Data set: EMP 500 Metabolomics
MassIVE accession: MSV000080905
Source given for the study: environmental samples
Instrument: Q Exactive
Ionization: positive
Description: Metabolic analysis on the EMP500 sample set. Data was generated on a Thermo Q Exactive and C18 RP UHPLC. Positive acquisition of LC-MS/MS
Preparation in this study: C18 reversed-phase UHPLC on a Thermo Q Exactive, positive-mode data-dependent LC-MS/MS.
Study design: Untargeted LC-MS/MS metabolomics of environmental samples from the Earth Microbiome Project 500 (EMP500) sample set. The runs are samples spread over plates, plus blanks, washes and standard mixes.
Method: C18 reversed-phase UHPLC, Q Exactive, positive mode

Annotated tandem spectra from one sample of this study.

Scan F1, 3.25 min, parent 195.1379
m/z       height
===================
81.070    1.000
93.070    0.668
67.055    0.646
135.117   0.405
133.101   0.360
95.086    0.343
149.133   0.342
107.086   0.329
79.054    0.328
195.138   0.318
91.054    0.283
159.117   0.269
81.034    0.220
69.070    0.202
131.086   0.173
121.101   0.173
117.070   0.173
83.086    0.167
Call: Ion formula C12H19O2+; adduct and structure open. Confidence 1.00.
Peak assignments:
- 67.055: C5H7+
- 69.070: C5H9+
- 79.054: C6H7+
- 81.034: C5H5O+
- 81.070: C6H9+
- 83.086: C6H11+
- 91.054: C7H7+
- 93.070: C7H9+
- 95.086: C7H11+
- 107.086: C8H11+ (C4H8O2 lost)
- 117.070: C9H9+ (C3H10O2 lost)
- 121.101: C9H13+ (C3H6O2 lost)
- 131.086: C10H11+ (C2H8O2 lost)
- 133.101: C10H13+ (C2H6O2 lost)
- 135.117: C10H15+ (C2H4O2 lost)
- 149.133: C11H17+ (CH2O2 lost)
- 159.117: C12H15+ (2 H2O lost)
- 195.138: precursor

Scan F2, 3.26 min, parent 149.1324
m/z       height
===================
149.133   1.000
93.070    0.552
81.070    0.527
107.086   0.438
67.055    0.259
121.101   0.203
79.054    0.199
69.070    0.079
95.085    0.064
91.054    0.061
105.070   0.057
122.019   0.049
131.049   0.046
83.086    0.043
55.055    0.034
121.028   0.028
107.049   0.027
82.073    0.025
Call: Ion formula C11H17+; adduct and structure open. Confidence 1.00.
Peak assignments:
- 55.055: C4H7+ (C7H10 lost)
- 67.055: C5H7+ (C6H10 lost)
- 69.070: C5H9+ (C6H8 lost)
- 79.054: C6H7+ (C5H10 lost)
- 81.070: C6H9+ (C5H8 lost)
- 83.086: C6H11+ (C5H6 lost)
- 91.054: C7H7+ (C4H10 lost)
- 93.070: C7H9+ (C4H8 lost)
- 95.085: C7H11+ (C4H6 lost)
- 105.070: C8H9+ (C3H8 lost)
- 107.086: C8H11+ (C3H6 lost)
- 121.101: C9H13+ (C2H4 lost)
- 149.133: precursor

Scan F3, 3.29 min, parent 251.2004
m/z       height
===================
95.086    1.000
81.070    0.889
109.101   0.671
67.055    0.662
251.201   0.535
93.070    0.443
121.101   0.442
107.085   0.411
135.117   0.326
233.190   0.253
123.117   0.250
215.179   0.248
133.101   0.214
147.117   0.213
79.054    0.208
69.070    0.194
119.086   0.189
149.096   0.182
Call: Ion formula C16H27O2+; adduct and structure open. Class: Fatty Acyls. Confidence 1.00.
Peak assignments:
- 67.055: C5H7+
- 69.070: C5H9+
- 79.054: C6H7+
- 81.070: C6H9+
- 93.070: C7H9+
- 95.086: C7H11+
- 107.085: C8H11+
- 109.101: C8H13+
- 119.086: C9H11+
- 121.101: C9H13+
- 123.117: C9H15+
- 133.101: C10H13+
- 135.117: C10H15+
- 147.117: C11H15+
- 149.096: C10H13O+
- 215.179: C16H23+ (2 H2O lost)
- 233.190: C16H25O+ (H2O lost)
- 251.201: precursor

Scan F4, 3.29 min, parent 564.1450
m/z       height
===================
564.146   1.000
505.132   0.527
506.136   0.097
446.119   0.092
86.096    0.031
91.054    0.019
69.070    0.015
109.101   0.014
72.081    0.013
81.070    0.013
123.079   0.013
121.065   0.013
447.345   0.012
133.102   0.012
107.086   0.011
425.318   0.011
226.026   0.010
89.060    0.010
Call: Not annotated.

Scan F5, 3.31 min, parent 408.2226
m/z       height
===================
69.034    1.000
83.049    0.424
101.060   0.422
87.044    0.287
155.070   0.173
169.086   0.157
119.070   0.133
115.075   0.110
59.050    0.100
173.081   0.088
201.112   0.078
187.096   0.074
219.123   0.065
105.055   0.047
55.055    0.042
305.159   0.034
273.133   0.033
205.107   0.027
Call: Ion C18H34NO9+, likely [M+NH4]+ of C18H30O9; structure open. Class: Carboxylic acids and derivatives. Confidence 0.98.
Peak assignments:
- 55.055: C4H7+
- 59.050: C3H7O+
- 69.034: C4H5O+
- 83.049: C5H7O+
- 87.044: C4H7O2+
- 101.060: C5H9O2+
- 105.055: C4H9O3+
- 115.075: C6H11O2+
- 119.070: C5H11O3+
- 155.070: C8H11O3+
- 169.086: C9H13O3+
- 173.081: C8H13O4+
- 187.096: C9H15O4+
- 201.112: C10H17O4+
- 219.123: C10H19O5+

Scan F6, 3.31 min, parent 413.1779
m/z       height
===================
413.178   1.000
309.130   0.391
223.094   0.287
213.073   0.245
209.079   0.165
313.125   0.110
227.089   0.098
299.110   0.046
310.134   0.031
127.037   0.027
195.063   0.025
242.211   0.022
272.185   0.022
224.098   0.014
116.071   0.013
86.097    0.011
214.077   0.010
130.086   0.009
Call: Ion C18H30NaO9+, likely [M+Na]+ of C18H30O9; structure open. Confidence 0.99.
Peak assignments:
- 127.037: C4H8NaO3+
- 195.063: C8H12NaO4+
- 209.079: C9H14NaO4+
- 213.073: C8H14NaO5+
- 223.094: C10H16NaO4+
- 227.089: C9H16NaO5+
- 299.110: C12H20NaO7+
- 309.130: C14H22NaO6+
- 313.125: C13H22NaO7+
- 413.178: precursor
Candidates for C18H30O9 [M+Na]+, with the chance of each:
- CCOC(=O)CC(C)OC(=O)CC(C)OC(=O)CC(C)OC(=O)CC(C)O (in silico) 0.19
- something else 0.81

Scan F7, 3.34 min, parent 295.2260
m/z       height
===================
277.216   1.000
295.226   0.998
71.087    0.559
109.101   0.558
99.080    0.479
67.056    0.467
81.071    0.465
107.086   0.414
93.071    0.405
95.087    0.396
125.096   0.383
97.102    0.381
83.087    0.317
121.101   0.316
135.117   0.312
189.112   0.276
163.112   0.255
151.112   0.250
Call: Ion formula C18H31O3+; adduct and structure open. Class: Fatty Acyls. Confidence 1.00.
Peak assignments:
- 99.080: C6H11O+
- 107.086: C8H11+
- 109.101: C8H13+
- 121.101: C9H13+
- 125.096: C8H13O+
- 135.117: C10H15+
- 151.112: C10H15O+
- 163.112: C11H15O+
- 277.216: C18H29O2+ (H2O lost)
- 295.226: precursor

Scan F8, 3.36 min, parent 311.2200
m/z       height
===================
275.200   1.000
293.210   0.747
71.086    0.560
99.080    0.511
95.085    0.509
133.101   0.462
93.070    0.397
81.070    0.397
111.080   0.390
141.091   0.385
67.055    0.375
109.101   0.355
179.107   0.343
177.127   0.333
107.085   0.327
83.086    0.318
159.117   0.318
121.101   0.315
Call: Ion formula C18H31O4+; adduct and structure open. Confidence 1.00.
Peak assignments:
- 67.055: C5H7+
- 71.086: C5H11+
- 81.070: C6H9+
- 83.086: C6H11+
- 93.070: C7H9+
- 95.085: C7H11+
- 99.080: C6H11O+
- 107.085: C8H11+
- 109.101: C8H13+
- 111.080: C7H11O+
- 121.101: C9H13+
- 133.101: C10H13+
- 141.091: C8H13O2+
- 159.117: C12H15+
- 177.127: C12H17O+
- 179.107: C11H15O2+
- 275.200: C18H27O2+ (2 H2O lost)
- 293.210: C18H29O3+ (H2O lost)

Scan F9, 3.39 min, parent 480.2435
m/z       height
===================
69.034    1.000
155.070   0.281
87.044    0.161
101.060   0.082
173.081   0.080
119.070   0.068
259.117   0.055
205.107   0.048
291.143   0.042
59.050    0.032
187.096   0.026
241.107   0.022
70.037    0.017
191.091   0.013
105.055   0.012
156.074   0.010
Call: Ion C21H38NO11+, likely [M+NH4]+ of C21H34O11; structure open. Class: Carboxylic acids and derivatives. Confidence 0.99.
Peak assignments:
- 69.034: C4H5O+
- 87.044: C4H7O2+
- 101.060: C5H9O2+
- 119.070: C5H11O3+
- 155.070: C8H11O3+
- 173.081: C8H13O4+
- 205.107: C9H17O5+
- 259.117: C12H19O6+
- 291.143: C13H23O7+
Candidates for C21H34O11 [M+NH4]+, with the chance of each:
- COC(=O)CC(C)OC(=O)CC(C)OC(=O)CC(C)OC(=O)CC(C)OC(=O)CC(C)O (in silico) 0.20
- something else 0.80

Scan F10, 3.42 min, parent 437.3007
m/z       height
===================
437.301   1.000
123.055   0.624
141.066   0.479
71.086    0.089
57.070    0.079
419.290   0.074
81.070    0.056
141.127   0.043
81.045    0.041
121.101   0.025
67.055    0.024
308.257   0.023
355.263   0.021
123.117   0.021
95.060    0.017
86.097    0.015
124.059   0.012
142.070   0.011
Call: Ion C24H41N2O5+, likely [M+H]+ of C24H40N2O5; structure open. Confidence 0.75.
Peak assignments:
- 57.070: C4H9+
- 71.086: C5H11+
- 81.045: C4H5N2+
- 81.070: C6H9+
- 121.101: C9H13+
- 123.055: C6H7N2O+
- 141.066: C6H9N2O2+
- 141.127: C9H17O+
- 419.290: C24H39N2O4+ (H2O lost)
- 437.301: precursor

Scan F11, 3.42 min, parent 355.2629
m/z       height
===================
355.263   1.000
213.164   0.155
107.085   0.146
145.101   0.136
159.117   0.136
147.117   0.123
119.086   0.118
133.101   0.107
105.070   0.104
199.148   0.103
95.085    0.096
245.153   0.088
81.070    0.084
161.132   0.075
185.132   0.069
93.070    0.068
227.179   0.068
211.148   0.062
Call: Ion formula C24H35O2+; adduct and structure open. Class: Steroids and steroid derivatives. May be an in-source fragment. Confidence 1.00.
Peak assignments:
- 81.070: C6H9+
- 93.070: C7H9+
- 95.085: C7H11+
- 105.070: C8H9+
- 107.085: C8H11+
- 119.086: C9H11+
- 133.101: C10H13+
- 145.101: C11H13+
- 147.117: C11H15+
- 159.117: C12H15+
- 161.132: C12H17+
- 185.132: C14H17+
- 199.148: C15H19+
- 211.148: C16H19+
- 213.164: C16H21+
- 227.179: C17H23+
- 245.153: C16H21O2+
- 355.263: precursor

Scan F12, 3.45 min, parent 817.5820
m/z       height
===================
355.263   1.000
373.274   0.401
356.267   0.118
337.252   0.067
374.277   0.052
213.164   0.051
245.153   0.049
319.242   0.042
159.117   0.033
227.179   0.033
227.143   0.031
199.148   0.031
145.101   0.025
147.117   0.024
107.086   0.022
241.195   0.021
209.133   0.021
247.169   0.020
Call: Ion formula C48H81O10+; adduct and structure open. Class: Steroids and steroid derivatives. Confidence 1.00.
Peak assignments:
- 213.164: C16H21+
- 245.153: C16H21O2+
- 319.242: C24H31+
- 337.252: C24H33O+
- 355.263: C24H35O2+
- 373.274: C24H37O3+
Candidates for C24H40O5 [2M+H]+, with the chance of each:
- Muricholic acid, CC(CCC(=O)O)C1CCC2C3C(O)C(O)C4CC(O)CCC4(C)C3CCC12C 0.30
- something else 0.70

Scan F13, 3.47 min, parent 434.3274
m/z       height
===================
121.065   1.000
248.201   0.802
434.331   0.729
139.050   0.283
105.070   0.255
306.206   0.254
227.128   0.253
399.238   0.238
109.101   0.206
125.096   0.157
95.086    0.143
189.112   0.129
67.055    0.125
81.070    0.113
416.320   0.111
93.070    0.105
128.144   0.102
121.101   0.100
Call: Unassigned.

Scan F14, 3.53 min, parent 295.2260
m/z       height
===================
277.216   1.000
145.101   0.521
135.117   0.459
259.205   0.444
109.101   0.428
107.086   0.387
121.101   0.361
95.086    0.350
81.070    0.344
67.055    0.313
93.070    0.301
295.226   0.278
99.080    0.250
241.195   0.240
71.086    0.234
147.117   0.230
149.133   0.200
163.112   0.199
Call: Ion formula C18H31O3+; adduct and structure open. Confidence 1.00.
Peak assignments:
- 67.055: C5H7+
- 71.086: C5H11+
- 81.070: C6H9+
- 93.070: C7H9+
- 95.086: C7H11+
- 99.080: C6H11O+
- 107.086: C8H11+
- 109.101: C8H13+
- 121.101: C9H13+
- 135.117: C10H15+
- 145.101: C11H13+
- 147.117: C11H15+
- 149.133: C11H17+
- 163.112: C11H15O+
- 241.195: C18H25+ (3 H2O lost)
- 259.205: C18H27O+ (2 H2O lost)
- 277.216: C18H29O2+ (H2O lost)
- 295.226: precursor

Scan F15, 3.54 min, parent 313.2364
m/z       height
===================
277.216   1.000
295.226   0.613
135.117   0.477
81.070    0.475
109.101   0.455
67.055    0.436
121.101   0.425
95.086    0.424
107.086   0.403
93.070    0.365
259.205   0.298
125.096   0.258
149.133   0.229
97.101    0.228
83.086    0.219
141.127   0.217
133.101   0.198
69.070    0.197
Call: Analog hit: FA 18:2;O3 | [M+H-H2O]+ | delta +2.0157 | +H2. Ion formula C18H33O4+. Most simply two more hydrogens (a reduced form), position undetermined. The scaffold is a hypothesis.
Peak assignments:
- 67.055: C5H7+
- 69.070: C5H9+
- 81.070: C6H9+
- 83.086: C6H11+
- 93.070: C7H9+
- 95.086: C7H11+
- 97.101: C7H13+
- 107.086: C8H11+
- 109.101: C8H13+
- 121.101: C9H13+
- 125.096: C8H13O+
- 133.101: C10H13+
- 135.117: C10H15+
- 149.133: C11H17+
- 259.205: C18H27O+ (3 H2O lost)
- 277.216: C18H29O2+ (2 H2O lost)
- 295.226: C18H31O3+ (H2O lost)

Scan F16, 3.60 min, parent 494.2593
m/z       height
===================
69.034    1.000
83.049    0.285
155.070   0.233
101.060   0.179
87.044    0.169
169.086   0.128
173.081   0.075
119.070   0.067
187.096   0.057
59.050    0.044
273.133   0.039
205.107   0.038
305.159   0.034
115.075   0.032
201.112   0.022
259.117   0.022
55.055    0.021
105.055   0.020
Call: Ion C22H40NO11+, likely [M+NH4]+ of C22H36O11; structure open. Class: Carboxylic acids and derivatives. Confidence 0.99.
Peak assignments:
- 59.050: C3H7O+
- 69.034: C4H5O+
- 83.049: C5H7O+
- 87.044: C4H7O2+
- 101.060: C5H9O2+
- 119.070: C5H11O3+
- 155.070: C8H11O3+
- 169.086: C9H13O3+
- 173.081: C8H13O4+
- 187.096: C9H15O4+

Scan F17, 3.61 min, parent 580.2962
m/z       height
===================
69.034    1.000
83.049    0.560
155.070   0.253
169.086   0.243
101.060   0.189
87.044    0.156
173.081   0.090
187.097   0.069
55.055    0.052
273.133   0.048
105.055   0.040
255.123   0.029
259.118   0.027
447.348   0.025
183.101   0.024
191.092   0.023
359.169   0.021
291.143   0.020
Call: Ion C26H46NO13+, likely [M+NH4]+ of C26H42O13; structure open. Confidence 0.96.
Peak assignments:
- 55.055: C4H7+
- 69.034: C4H5O+
- 83.049: C5H7O+
- 87.044: C4H7O2+
- 101.060: C5H9O2+
- 105.055: C4H9O3+
- 155.070: C8H11O3+
- 169.086: C9H13O3+
- 173.081: C8H13O4+
- 187.097: C9H15O4+
- 273.133: C13H21O6+

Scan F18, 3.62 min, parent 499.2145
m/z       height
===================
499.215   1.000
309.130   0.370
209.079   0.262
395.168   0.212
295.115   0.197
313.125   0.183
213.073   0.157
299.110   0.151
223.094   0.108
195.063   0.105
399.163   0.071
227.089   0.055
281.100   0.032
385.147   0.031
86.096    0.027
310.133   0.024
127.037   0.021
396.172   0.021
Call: Ion C22H36NaO11+, likely [M+Na]+ of C22H36O11; structure open. Confidence 0.99.
Peak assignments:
- 127.037: C4H8NaO3+
- 195.063: C8H12NaO4+
- 209.079: C9H14NaO4+
- 213.073: C8H14NaO5+
- 223.094: C10H16NaO4+
- 227.089: C9H16NaO5+
- 281.100: C12H18NaO6+
- 295.115: C13H20NaO6+
- 299.110: C12H20NaO7+
- 309.130: C14H22NaO6+
- 313.125: C13H22NaO7+
- 385.147: C16H26NaO9+
- 499.215: precursor

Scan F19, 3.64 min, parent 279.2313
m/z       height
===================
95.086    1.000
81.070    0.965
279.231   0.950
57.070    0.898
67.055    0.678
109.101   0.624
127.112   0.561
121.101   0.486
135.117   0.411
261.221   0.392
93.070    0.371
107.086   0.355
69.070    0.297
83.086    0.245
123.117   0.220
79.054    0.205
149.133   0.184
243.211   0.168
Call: Ion formula C18H31O2+; adduct and structure open. Class: Fatty Acyls. Confidence 1.00.
Peak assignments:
- 57.070: C4H9+
- 67.055: C5H7+
- 69.070: C5H9+
- 79.054: C6H7+
- 81.070: C6H9+
- 83.086: C6H11+
- 93.070: C7H9+
- 95.086: C7H11+
- 107.086: C8H11+
- 109.101: C8H13+
- 121.101: C9H13+
- 123.117: C9H15+
- 127.112: C8H15O+
- 135.117: C10H15+
- 149.133: C11H17+
- 243.211: C18H27+ (2 H2O lost)
- 261.221: C18H29O+ (H2O lost)
- 279.231: precursor

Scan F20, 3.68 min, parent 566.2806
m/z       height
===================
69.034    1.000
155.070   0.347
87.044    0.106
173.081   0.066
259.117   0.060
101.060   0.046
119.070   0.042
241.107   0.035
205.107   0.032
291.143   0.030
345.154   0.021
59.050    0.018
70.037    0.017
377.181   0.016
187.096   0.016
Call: Ion C25H44NO13+, likely [M+NH4]+ of C25H40O13; structure open. Class: Carboxylic acids and derivatives. Confidence 0.99.
Peak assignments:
- 69.034: C4H5O+
- 87.044: C4H7O2+
- 101.060: C5H9O2+
- 119.070: C5H11O3+
- 155.070: C8H11O3+
- 173.081: C8H13O4+
- 259.117: C12H19O6+
Candidates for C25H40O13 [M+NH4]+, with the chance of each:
- COC(=O)CC(C)OC(=O)CC(C)OC(=O)CC(C)OC(=O)CC(C)OC(=O)CC(C)OC(=O)CC(C)O (in silico) 0.20
- something else 0.80

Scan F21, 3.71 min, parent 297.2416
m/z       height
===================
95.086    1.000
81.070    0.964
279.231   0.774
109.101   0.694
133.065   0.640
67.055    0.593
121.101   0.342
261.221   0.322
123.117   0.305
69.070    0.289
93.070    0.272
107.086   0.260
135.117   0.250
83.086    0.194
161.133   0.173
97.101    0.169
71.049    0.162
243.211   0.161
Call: Ion formula C18H33O3+; adduct and structure open. Confidence 1.00.
Peak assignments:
- 67.055: C5H7+
- 69.070: C5H9+
- 71.049: C4H7O+
- 81.070: C6H9+
- 83.086: C6H11+
- 93.070: C7H9+
- 95.086: C7H11+
- 97.101: C7H13+
- 107.086: C8H11+
- 109.101: C8H13+
- 121.101: C9H13+
- 123.117: C9H15+
- 133.065: C9H9O+
- 135.117: C10H15+
- 161.133: C12H17+
- 243.211: C18H27+ (3 H2O lost)
- 261.221: C18H29O+ (2 H2O lost)
- 279.231: C18H31O2+ (H2O lost)

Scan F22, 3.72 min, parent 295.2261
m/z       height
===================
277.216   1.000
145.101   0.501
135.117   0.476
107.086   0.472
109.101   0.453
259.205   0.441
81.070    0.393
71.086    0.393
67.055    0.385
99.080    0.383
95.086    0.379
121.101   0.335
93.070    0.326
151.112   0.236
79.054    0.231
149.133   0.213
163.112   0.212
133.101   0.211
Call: Ion formula C18H31O3+; adduct and structure open. Confidence 1.00.
Peak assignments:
- 67.055: C5H7+
- 71.086: C5H11+
- 79.054: C6H7+
- 81.070: C6H9+
- 93.070: C7H9+
- 95.086: C7H11+
- 99.080: C6H11O+
- 107.086: C8H11+
- 109.101: C8H13+
- 121.101: C9H13+
- 133.101: C10H13+
- 135.117: C10H15+
- 145.101: C11H13+
- 149.133: C11H17+
- 151.112: C10H15O+
- 163.112: C11H15O+
- 259.205: C18H27O+ (2 H2O lost)
- 277.216: C18H29O2+ (H2O lost)

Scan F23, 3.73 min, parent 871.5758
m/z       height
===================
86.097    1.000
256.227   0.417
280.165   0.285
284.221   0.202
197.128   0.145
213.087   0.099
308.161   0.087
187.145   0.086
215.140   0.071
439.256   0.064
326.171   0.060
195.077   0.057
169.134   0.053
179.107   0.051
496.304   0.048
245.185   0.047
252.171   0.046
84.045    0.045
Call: Not annotated.

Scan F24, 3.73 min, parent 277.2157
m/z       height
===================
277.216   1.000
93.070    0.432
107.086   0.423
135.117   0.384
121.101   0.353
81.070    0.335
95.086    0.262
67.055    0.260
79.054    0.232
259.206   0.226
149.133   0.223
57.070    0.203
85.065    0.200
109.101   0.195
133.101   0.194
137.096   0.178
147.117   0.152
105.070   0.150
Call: Ion formula C18H29O2+; adduct and structure open. Confidence 1.00.
Peak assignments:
- 57.070: C4H9+
- 67.055: C5H7+
- 79.054: C6H7+
- 81.070: C6H9+
- 85.065: C5H9O+
- 93.070: C7H9+
- 95.086: C7H11+
- 105.070: C8H9+
- 107.086: C8H11+
- 109.101: C8H13+
- 121.101: C9H13+
- 133.101: C10H13+
- 135.117: C10H15+
- 137.096: C9H13O+
- 147.117: C11H15+
- 149.133: C11H17+
- 259.206: C18H27O+ (H2O lost)
- 277.216: precursor

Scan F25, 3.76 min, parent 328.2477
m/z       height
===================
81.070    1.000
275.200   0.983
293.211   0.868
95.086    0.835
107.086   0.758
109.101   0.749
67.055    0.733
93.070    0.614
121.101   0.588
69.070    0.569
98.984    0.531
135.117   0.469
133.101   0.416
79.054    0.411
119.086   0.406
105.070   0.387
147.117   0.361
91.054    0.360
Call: Ion formula C18H34NO4+; adduct and structure open. Confidence 1.00.
Peak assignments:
- 67.055: C5H7+
- 69.070: C5H9+
- 79.054: C6H7+
- 81.070: C6H9+
- 91.054: C7H7+
- 93.070: C7H9+
- 95.086: C7H11+
- 105.070: C8H9+
- 107.086: C8H11+
- 109.101: C8H13+
- 119.086: C9H11+
- 121.101: C9H13+
- 133.101: C10H13+
- 135.117: C10H15+
- 147.117: C11H15+
- 275.200: C18H27O2+ (2 H2O + NH3 lost)
- 293.211: C18H29O3+ (H2O + NH3 lost)

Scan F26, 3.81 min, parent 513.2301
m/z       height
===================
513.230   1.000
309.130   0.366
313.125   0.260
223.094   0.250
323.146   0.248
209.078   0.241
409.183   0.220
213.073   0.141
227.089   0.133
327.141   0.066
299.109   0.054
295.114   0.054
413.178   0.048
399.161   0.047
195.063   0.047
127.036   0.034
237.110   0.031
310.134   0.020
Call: Ion C23H38NaO11+, likely [M+Na]+ of C23H38O11; structure open. Confidence 0.95.
Peak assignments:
- 127.036: C4H8NaO3+
- 195.063: C8H12NaO4+
- 209.078: C9H14NaO4+
- 213.073: C8H14NaO5+
- 223.094: C10H16NaO4+
- 227.089: C9H16NaO5+
- 237.110: C11H18NaO4+
- 295.114: C13H20NaO6+
- 299.109: C12H20NaO7+
- 309.130: C14H22NaO6+
- 313.125: C13H22NaO7+
- 323.146: C15H24NaO6+
- 327.141: C14H24NaO7+
- 399.161: C17H28NaO9+
- 409.183: C19H30NaO8+
- 513.230: precursor

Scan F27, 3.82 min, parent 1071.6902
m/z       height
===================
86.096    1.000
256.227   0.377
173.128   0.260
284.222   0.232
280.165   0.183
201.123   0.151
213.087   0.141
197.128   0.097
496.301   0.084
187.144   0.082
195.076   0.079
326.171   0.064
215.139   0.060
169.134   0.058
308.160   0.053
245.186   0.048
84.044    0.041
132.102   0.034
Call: No annotation.

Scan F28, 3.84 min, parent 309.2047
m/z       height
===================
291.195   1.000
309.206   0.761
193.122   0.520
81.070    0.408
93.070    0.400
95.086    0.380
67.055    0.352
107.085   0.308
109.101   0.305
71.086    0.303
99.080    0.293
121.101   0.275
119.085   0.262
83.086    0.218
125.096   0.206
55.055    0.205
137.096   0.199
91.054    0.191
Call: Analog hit: FA 18:3;O2 | [M+H-H2O]+ | delta +15.9949 | +O. Ion formula C18H29O4+. Reads as an extra oxygen (hydroxylated or oxidized form). The scaffold is a hypothesis.
Peak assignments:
- 55.055: C4H7+
- 67.055: C5H7+
- 81.070: C6H9+
- 83.086: C6H11+
- 91.054: C7H7+
- 93.070: C7H9+
- 95.086: C7H11+
- 99.080: C6H11O+
- 107.085: C8H11+
- 109.101: C8H13+
- 119.085: C9H11+
- 121.101: C9H13+
- 125.096: C8H13O+
- 137.096: C9H13O+
- 193.122: C12H17O2+
- 291.195: C18H27O3+ (H2O lost)
- 309.206: precursor

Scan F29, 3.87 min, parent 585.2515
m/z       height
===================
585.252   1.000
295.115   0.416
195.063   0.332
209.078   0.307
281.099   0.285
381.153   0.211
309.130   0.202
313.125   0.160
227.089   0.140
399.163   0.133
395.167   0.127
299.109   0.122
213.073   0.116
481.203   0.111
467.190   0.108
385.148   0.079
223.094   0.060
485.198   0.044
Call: Ion C26H42NaO13+, likely [M+Na]+ of C26H42O13; structure open. Confidence 0.97.
Peak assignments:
- 195.063: C8H12NaO4+
- 209.078: C9H14NaO4+
- 213.073: C8H14NaO5+
- 223.094: C10H16NaO4+
- 227.089: C9H16NaO5+
- 281.099: C12H18NaO6+
- 295.115: C13H20NaO6+
- 299.109: C12H20NaO7+
- 309.130: C14H22NaO6+
- 313.125: C13H22NaO7+
- 395.167: C18H28NaO8+
- 481.203: C22H34NaO10+
- 485.198: C21H34NaO11+
- 585.252: precursor
